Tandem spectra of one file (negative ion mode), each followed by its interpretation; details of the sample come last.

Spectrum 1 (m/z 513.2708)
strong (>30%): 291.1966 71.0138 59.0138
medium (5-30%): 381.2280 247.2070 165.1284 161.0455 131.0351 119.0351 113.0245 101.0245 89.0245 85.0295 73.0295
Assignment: The ion is C26H41O10-. Confidence 0.99. Collision energy 27.5.
Assigned peaks: m/z 381.2280 C21H33O6- | m/z 291.1966 C18H27O3- | m/z 247.2070 C17H27O- | m/z 165.1284 C11H17O- | m/z 161.0455 C6H9O5- | m/z 131.0351 C5H7O4- | m/z 119.0351 C4H7O4- | m/z 113.0245 C5H5O3- | m/z 101.0245 C4H5O3- | m/z 89.0245 C3H5O3- | m/z 85.0295 C4H5O2- | m/z 73.0295 C3H5O2- | m/z 71.0138 C3H3O2- | m/z 59.0138 C2H3O2-

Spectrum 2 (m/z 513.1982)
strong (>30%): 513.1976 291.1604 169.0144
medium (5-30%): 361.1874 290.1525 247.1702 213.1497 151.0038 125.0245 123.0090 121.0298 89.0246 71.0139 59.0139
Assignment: Ion C24H33O12-, likely [M-H]- of C24H34O12; structure open. Confidence 0.81. Collision energy 27.5.
Assigned peaks: m/z 513.1976 precursor | m/z 361.1874 C17H29O8- | m/z 291.1604 C17H23O4- | m/z 290.1525 C17H22O4-• | m/z 247.1702 C16H23O2- | m/z 213.1497 C12H21O3- | m/z 169.0144 C7H5O5- | m/z 125.0245 C6H5O3- | m/z 121.0298 C7H5O2- | m/z 89.0246 C3H5O3- | m/z 71.0139 C3H3O2- | m/z 59.0139 C2H3O2-

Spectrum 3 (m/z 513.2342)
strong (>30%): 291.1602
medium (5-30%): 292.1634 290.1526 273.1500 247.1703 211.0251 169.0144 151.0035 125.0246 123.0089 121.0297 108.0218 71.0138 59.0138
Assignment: Tentative composition C25H37O11-. Confidence 0.89. Collision energy 27.5.
Assigned peaks: m/z 291.1602 C17H23O4- | m/z 290.1526 C17H22O4-• | m/z 273.1500 C17H21O3- | m/z 247.1703 C16H23O2- | m/z 211.0251 C9H7O6- | m/z 169.0144 C7H5O5- | m/z 125.0246 C6H5O3- | m/z 121.0297 C7H5O2- | m/z 71.0138 C3H3O2- | m/z 59.0138 C2H3O2-

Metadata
Organism listed for the study: Toxicodendron succedaneum
Mass spectrometer: Q Exactive
Title: Reference metabolome of Toxicodendron succedaneum, several tissues, redundant spectra removed
